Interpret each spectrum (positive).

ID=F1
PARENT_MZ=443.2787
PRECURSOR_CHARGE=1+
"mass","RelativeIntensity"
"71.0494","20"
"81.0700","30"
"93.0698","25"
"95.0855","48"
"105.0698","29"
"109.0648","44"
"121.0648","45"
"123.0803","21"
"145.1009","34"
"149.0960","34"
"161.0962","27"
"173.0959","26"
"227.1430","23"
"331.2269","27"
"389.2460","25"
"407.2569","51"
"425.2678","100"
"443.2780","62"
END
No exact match. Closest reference: (2alpha,3beta,5alpha,8xi,14xi,25S)-2,3-Dihydroxyspirost-9(11)-en-12-one, CC1CCC2(OC1)OC1CC3C4=C(CC(=O)C3(C)C1C2C)C1(C)CC(O)C(O)CC1CC4 ([M+H]+ 445.2949), shifted by -2.0157 (-H2). Ion C27H39O5+, neutral C27H38O5. The link is tentative. RT 5.1 min.
Annotated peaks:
- 443.2780 = C27H39O5+ precursor
- 425.2678 = C27H37O4+
- 407.2569 = C27H35O3+
- 389.2460 = C27H33O2+
- 331.2269 = C21H31O3+
- 227.1430 = C16H19O+
- 173.0959 = C12H13O+
- 161.0962 = C11H13O+
- 145.1009 = C11H13+
- 121.0648 = C8H9O+
- 109.0648 = C7H9O+
- 105.0698 = C8H9+
- 95.0855 = C7H11+
- 93.0698 = C7H9+
- 81.0700 = C6H9+

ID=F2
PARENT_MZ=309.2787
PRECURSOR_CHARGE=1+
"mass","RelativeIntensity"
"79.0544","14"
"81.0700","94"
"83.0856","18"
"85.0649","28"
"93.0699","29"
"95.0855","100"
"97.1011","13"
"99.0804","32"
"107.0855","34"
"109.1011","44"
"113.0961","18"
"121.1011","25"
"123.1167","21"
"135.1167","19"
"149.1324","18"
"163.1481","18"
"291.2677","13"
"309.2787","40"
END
The ion is C20H37O2+. (p = 1.00). RT 5.0 min.
Annotated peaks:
- 309.2787 = C20H37O2+ precursor
- 291.2677 = C20H35O+
- 163.1481 = C12H19+
- 149.1324 = C11H17+
- 113.0961 = C7H13O+
- 109.1011 = C8H13+
- 107.0855 = C8H11+
- 99.0804 = C6H11O+
- 97.1011 = C7H13+
- 95.0855 = C7H11+
- 93.0699 = C7H9+
- 85.0649 = C5H9O+
- 83.0856 = C6H11+
- 81.0700 = C6H9+
- 79.0544 = C6H7+

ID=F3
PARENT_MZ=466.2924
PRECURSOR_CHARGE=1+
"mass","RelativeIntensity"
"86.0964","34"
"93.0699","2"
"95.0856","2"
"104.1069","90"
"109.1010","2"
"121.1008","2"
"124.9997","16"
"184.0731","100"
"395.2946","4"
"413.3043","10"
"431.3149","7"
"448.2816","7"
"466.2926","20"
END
lysophosphatidylcholine; LPC 14:1; C22H44NO7P; [M+H]+. RT 4.9 min.
Annotated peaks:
- 466.2926 = C22H45NO7P+ precursor
- 448.2816 = C22H43NO6P+
- 184.0731 = C5H15NO4P+
- 124.9997 = C2H6O4P+
- 104.1069 = C5H14NO+
- 86.0964 = C5H12N+

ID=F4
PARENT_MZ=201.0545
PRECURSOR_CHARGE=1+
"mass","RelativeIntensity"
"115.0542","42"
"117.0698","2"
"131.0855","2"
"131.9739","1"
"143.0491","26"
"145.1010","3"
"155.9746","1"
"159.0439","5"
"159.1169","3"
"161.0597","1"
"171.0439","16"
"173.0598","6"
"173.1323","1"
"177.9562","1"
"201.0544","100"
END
The ion is C12H9O3+. Likely class: Benzodioxoles. (p = 1.00). RT 4.9 min.
Annotated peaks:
- 201.0544 = C12H9O3+ precursor
- 173.0598 = C11H9O2+
- 171.0439 = C11H7O2+
- 159.0439 = C10H7O2+
- 143.0491 = C10H7O+
- 117.0698 = C9H9+
- 115.0542 = C9H7+

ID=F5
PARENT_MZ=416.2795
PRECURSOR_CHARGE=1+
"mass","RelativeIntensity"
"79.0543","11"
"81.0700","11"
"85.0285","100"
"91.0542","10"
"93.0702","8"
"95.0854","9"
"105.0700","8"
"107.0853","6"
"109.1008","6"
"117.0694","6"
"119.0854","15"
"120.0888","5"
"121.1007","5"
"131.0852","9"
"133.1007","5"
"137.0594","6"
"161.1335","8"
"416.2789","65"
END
The ion is C25H38NO4+. Likely class: Fatty Acyls. (p = 0.99). RT 5.0 min.
Annotated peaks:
- 416.2789 = C25H38NO4+ precursor
- 137.0594 = C8H9O2+
- 131.0852 = C10H11+
- 119.0854 = C9H11+
- 117.0694 = C9H9+
- 109.1008 = C8H13+
- 107.0853 = C8H11+
- 105.0700 = C8H9+
- 95.0854 = C7H11+
- 93.0702 = C7H9+
- 91.0542 = C7H7+
- 85.0285 = C4H5O2+
- 81.0700 = C6H9+
- 79.0543 = C6H7+

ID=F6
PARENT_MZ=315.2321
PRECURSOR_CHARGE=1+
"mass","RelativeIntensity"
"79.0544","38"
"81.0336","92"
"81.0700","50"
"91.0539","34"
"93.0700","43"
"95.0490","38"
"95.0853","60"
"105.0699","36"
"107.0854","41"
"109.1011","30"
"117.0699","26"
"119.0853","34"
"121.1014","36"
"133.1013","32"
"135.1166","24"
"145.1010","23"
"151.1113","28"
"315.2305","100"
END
The ion is C21H31O2+. (p = 0.98). RT 5.1 min.
Annotated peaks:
- 315.2305 = C21H31O2+ precursor
- 151.1113 = C10H15O+
- 145.1010 = C11H13+
- 119.0853 = C9H11+
- 117.0699 = C9H9+
- 109.1011 = C8H13+
- 107.0854 = C8H11+
- 105.0699 = C8H9+
- 95.0853 = C7H11+
- 95.0490 = C6H7O+
- 93.0700 = C7H9+
- 91.0539 = C7H7+
- 81.0700 = C6H9+
- 81.0336 = C5H5O+
- 79.0544 = C6H7+

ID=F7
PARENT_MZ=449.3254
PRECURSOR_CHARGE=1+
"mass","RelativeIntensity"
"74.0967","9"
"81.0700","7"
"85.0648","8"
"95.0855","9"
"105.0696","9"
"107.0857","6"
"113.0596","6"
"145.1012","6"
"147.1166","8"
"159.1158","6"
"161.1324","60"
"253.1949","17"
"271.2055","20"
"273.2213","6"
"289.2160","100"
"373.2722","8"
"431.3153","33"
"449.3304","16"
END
The ion is C27H45O5+. Likely class: Steroids and steroid derivatives. (p = 1.00). RT 5.0 min.
Annotated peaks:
- 449.3304 = C27H45O5+ precursor
- 431.3153 = C27H43O4+
- 289.2160 = C19H29O2+
- 273.2213 = C19H29O+
- 271.2055 = C19H27O+
- 161.1324 = C12H17+
- 159.1158 = C12H15+
- 147.1166 = C11H15+
- 145.1012 = C11H13+
- 113.0596 = C6H9O2+
- 107.0857 = C8H11+
- 105.0696 = C8H9+
- 95.0855 = C7H11+
- 85.0648 = C5H9O+
- 81.0700 = C6H9+

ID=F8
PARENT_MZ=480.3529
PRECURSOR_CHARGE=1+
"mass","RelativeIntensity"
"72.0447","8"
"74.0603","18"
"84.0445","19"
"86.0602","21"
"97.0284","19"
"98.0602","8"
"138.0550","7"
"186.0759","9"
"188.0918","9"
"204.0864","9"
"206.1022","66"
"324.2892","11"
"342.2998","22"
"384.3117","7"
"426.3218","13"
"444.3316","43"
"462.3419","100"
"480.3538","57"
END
Likely formula C24H49NO8 ([M+H]+, ion C24H50NO8+). (p = 0.96). RT 5.2 min.
Annotated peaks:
- 480.3538 = C24H50NO8+ precursor
- 462.3419 = C24H48NO7+
- 444.3316 = C24H46NO6+
- 426.3218 = C24H44NO5+
- 384.3117 = C22H42NO4+
- 342.2998 = C20H40NO3+
- 206.1022 = C8H16NO5+
- 204.0864 = C8H14NO5+
- 188.0918 = C8H14NO4+
- 186.0759 = C8H12NO4+
- 138.0550 = C7H8NO2+
- 98.0602 = C5H8NO+
- 97.0284 = C5H5O2+
- 86.0602 = C4H8NO+
- 84.0445 = C4H6NO+
- 74.0603 = C3H8NO+
- 72.0447 = C3H6NO+

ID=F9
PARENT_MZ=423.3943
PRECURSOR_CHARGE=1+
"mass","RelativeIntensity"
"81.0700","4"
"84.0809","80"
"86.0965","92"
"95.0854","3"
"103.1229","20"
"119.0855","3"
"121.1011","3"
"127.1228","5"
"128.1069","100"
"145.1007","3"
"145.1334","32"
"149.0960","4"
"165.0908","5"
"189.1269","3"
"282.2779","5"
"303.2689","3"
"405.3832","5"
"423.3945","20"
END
Ion formula probably C26H51N2O2+. (p = 0.72). RT 5.2 min.
Annotated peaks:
- 423.3945 = C26H51N2O2+ precursor
- 405.3832 = C26H49N2O+
- 165.0908 = C10H13O2+
- 145.1334 = C7H17N2O+
- 128.1069 = C7H14NO+
- 127.1228 = C7H15N2+
- 103.1229 = C5H15N2+
- 86.0965 = C5H12N+
- 84.0809 = C5H10N+

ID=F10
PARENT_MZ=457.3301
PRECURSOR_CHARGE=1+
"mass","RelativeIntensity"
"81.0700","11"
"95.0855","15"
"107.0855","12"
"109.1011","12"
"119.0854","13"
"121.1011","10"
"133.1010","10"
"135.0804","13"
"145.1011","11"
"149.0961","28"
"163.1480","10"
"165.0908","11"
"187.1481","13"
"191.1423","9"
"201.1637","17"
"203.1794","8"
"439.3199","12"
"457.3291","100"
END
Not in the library, but it fragments like a known compound (CC(=CCCC(C)C1CCC2(C)C3=CCC4C(C)(C)C(=O)CCC4(C)C3CCC12C)C(=O)O) offset by +1.9793 = +O -CH2. Formula C29H44O4, [M+H]+. The scaffold is a hypothesis. RT 5.0 min.
Annotated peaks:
- 457.3291 = C29H45O4+ precursor
- 439.3199 = C29H43O3+
- 203.1794 = C15H23+
- 201.1637 = C15H21+
- 191.1423 = C13H19O+
- 187.1481 = C14H19+
- 163.1480 = C12H19+
- 149.0961 = C10H13O+
- 145.1011 = C11H13+
- 135.0804 = C9H11O+
- 119.0854 = C9H11+
- 109.1011 = C8H13+
- 107.0855 = C8H11+
- 95.0855 = C7H11+
- 81.0700 = C6H9+

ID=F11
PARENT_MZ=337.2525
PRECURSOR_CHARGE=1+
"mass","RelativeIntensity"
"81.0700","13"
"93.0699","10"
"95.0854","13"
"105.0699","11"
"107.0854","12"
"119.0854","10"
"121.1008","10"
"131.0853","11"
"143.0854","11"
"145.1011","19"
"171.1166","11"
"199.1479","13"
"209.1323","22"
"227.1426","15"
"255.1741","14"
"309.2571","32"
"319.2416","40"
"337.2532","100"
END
The ion is C24H33O+. (p = 0.90). RT 5.1 min.
Annotated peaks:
- 337.2532 = C24H33O+ precursor
- 319.2416 = C24H31+
- 309.2571 = C23H33+
- 255.1741 = C18H23O+
- 227.1426 = C16H19O+
- 209.1323 = C16H17+
- 199.1479 = C15H19+
- 171.1166 = C13H15+
- 145.1011 = C11H13+
- 143.0854 = C11H11+
- 131.0853 = C10H11+
- 119.0854 = C9H11+
- 107.0854 = C8H11+
- 105.0699 = C8H9+
- 95.0854 = C7H11+
- 93.0699 = C7H9+
- 81.0700 = C6H9+

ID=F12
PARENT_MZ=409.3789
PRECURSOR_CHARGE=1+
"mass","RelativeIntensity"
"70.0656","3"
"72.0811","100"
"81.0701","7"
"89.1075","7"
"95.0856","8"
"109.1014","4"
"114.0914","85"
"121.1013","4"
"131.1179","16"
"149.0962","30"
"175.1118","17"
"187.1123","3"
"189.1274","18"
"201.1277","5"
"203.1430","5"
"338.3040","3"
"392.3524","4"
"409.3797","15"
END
The ion is C25H49N2O2+. (p = 0.98). RT 5.1 min.
Annotated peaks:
- 409.3797 = C25H49N2O2+ precursor
- 392.3524 = C25H46NO2+
- 203.1430 = C14H19O+
- 201.1277 = C14H17O+
- 189.1274 = C13H17O+
- 175.1118 = C12H15O+
- 149.0962 = C10H13O+
- 131.1179 = C6H15N2O+
- 114.0914 = C6H12NO+
- 109.1014 = C8H13+
- 95.0856 = C7H11+
- 89.1075 = C4H13N2+
- 81.0701 = C6H9+
- 72.0811 = C4H10N+

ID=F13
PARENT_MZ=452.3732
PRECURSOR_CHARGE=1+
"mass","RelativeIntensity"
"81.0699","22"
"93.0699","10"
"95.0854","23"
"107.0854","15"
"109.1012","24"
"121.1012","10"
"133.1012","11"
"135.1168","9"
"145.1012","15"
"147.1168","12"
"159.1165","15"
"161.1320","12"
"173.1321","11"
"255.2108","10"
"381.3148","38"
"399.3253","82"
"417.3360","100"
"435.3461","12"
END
The ion is C27H50NO4+. Likely class: Steroids and steroid derivatives. (p = 1.00). RT 5.2 min.
Annotated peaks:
- 435.3461 = C27H47O4+
- 417.3360 = C27H45O3+
- 399.3253 = C27H43O2+
- 381.3148 = C27H41O+
- 173.1321 = C13H17+
- 161.1320 = C12H17+
- 159.1165 = C12H15+
- 147.1168 = C11H15+
- 145.1012 = C11H13+
- 109.1012 = C8H13+
- 107.0854 = C8H11+
- 95.0854 = C7H11+
- 93.0699 = C7H9+
- 81.0699 = C6H9+

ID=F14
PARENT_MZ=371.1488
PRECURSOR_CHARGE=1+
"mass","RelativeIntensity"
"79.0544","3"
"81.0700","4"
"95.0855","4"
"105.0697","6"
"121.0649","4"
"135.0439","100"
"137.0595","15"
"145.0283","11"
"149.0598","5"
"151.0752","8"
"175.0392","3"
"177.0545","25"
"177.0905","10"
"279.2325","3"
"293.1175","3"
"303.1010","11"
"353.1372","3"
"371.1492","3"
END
The ion is C21H23O6+. (p = 1.00). RT 4.9 min.
Annotated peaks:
- 371.1492 = C21H23O6+ precursor
- 303.1010 = C20H15O3+
- 177.0905 = C11H13O2+
- 177.0545 = C10H9O3+
- 151.0752 = C9H11O2+
- 149.0598 = C9H9O2+
- 145.0283 = C9H5O2+
- 137.0595 = C8H9O2+
- 135.0439 = C8H7O2+
- 105.0697 = C8H9+
- 81.0700 = C6H9+

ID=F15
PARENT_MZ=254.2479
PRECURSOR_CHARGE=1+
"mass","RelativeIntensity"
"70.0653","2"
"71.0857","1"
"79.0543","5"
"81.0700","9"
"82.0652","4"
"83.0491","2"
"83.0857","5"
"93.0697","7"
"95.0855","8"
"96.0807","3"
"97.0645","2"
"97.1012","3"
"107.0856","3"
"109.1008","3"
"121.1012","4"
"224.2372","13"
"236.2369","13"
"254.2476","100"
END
The ion is C16H32NO+. (p = 0.99). RT 4.9 min.
Annotated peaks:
- 254.2476 = C16H32NO+ precursor
- 236.2369 = C16H30N+
- 224.2372 = C15H30N+
- 109.1008 = C8H13+
- 107.0856 = C8H11+
- 97.1012 = C7H13+
- 97.0645 = C6H9O+
- 96.0807 = C6H10N+
- 95.0855 = C7H11+
- 93.0697 = C7H9+
- 83.0857 = C6H11+
- 83.0491 = C5H7O+
- 82.0652 = C5H8N+
- 81.0700 = C6H9+
- 79.0543 = C6H7+
- 71.0857 = C5H11+
- 70.0653 = C4H8N+

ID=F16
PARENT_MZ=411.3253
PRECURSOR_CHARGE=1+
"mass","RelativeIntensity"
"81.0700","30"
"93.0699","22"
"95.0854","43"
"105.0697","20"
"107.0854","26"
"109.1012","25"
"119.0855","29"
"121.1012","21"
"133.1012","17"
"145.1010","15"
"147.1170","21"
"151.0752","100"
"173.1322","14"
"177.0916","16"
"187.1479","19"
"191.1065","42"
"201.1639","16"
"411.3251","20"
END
The ion is C28H43O2+. Likely class: Prenol lipids. (p = 1.00). RT 5.0 min.
Annotated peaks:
- 411.3251 = C28H43O2+ precursor
- 201.1639 = C15H21+
- 191.1065 = C12H15O2+
- 187.1479 = C14H19+
- 177.0916 = C11H13O2+
- 173.1322 = C13H17+
- 151.0752 = C9H11O2+
- 147.1170 = C11H15+
- 145.1010 = C11H13+
- 119.0855 = C9H11+
- 109.1012 = C8H13+
- 107.0854 = C8H11+
- 105.0697 = C8H9+
- 95.0854 = C7H11+
- 93.0699 = C7H9+
- 81.0700 = C6H9+

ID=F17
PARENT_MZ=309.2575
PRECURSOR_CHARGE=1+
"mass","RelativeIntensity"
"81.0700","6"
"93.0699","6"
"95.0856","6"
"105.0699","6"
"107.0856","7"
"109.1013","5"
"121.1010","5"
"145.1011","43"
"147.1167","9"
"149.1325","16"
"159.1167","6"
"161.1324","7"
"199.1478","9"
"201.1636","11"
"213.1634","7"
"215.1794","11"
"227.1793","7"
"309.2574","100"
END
The ion is C23H33+. Another ion of the same compound would help confirm this. (p = 0.94). RT 5.1 min.
Annotated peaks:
- 309.2574 = C23H33+ precursor
- 227.1793 = C17H23+
- 215.1794 = C16H23+
- 213.1634 = C16H21+
- 201.1636 = C15H21+
- 199.1478 = C15H19+
- 161.1324 = C12H17+
- 159.1167 = C12H15+
- 149.1325 = C11H17+
- 147.1167 = C11H15+
- 145.1011 = C11H13+
- 109.1013 = C8H13+
- 107.0856 = C8H11+
- 105.0699 = C8H9+
- 95.0856 = C7H11+
- 93.0699 = C7H9+
- 81.0700 = C6H9+

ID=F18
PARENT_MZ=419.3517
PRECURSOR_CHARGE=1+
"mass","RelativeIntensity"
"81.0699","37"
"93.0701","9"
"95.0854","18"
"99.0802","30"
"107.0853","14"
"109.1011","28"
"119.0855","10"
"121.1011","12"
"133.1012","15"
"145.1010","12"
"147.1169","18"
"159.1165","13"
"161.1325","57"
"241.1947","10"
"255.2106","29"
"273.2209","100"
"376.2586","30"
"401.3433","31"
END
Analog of Tigogenin (CC1CCC2(OC1)OC1CC3C4CCC5CC(O)CCC5(C)C4CCC3(C)C1C2C); mass difference +2.0157, +H2. Formula C27H46O3, [M+H]+. The formula is firmer than the structure. RT 4.9 min.
Annotated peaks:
- 273.2209 = C19H29O+
- 161.1325 = C12H17+
- 159.1165 = C12H15+
- 147.1169 = C11H15+
- 145.1010 = C11H13+
- 119.0855 = C9H11+
- 109.1011 = C8H13+
- 107.0853 = C8H11+
- 95.0854 = C7H11+
- 93.0701 = C7H9+
- 81.0699 = C6H9+

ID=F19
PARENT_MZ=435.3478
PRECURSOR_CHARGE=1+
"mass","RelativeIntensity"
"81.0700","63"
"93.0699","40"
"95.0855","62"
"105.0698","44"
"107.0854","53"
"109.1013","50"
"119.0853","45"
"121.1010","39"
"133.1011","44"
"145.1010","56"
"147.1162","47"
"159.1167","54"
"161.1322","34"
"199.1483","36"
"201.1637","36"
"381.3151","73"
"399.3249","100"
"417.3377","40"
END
The ion is C27H47O4+. Likely class: Steroids and steroid derivatives. (p = 1.00). RT 5.0 min.
Annotated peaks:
- 399.3249 = C27H43O2+
- 381.3151 = C27H41O+
- 201.1637 = C15H21+
- 199.1483 = C15H19+
- 161.1322 = C12H17+
- 159.1167 = C12H15+
- 147.1162 = C11H15+
- 145.1010 = C11H13+
- 119.0853 = C9H11+
- 109.1013 = C8H13+
- 107.0854 = C8H11+
- 105.0698 = C8H9+
- 95.0855 = C7H11+
- 93.0699 = C7H9+
- 81.0700 = C6H9+

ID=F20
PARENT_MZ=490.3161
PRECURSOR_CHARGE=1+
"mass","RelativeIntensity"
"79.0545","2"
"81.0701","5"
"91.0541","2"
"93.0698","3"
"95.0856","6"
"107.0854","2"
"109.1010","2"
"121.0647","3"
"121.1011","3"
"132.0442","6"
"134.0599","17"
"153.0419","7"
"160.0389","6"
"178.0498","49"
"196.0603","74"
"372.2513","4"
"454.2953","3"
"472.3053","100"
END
Level 4: C28H44NO6+. RT 5.0 min.
Annotated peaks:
- 472.3053 = C28H42NO5+
- 196.0603 = C9H10NO4+
- 178.0498 = C9H8NO3+
- 160.0389 = C9H6NO2+
- 134.0599 = C8H8NO+
- 132.0442 = C8H6NO+
- 95.0856 = C7H11+
- 81.0701 = C6H9+

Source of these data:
The study covers: Homo sapiens, Solanum lycopersicum
Acquired on: Q Exactive
Preparation in this study: Extraction in 70/30 MeOH/water, Oasis HLB SPE, resuspended with amitriptyline internal standard. UHPLC Kinetex C18 or C18 polar column, water/acetonitrile with formic acid, Q Exactive positive mode, data-dependent MS2.
Material: human fecal extract
Extract: 70/30 methanol/water, SPE
Group: mixture percent fecal 1_fecal 2_tomato_serum: 100_0_0_0
Method: C18 chromatography, positive mode, Q Exactive
Title: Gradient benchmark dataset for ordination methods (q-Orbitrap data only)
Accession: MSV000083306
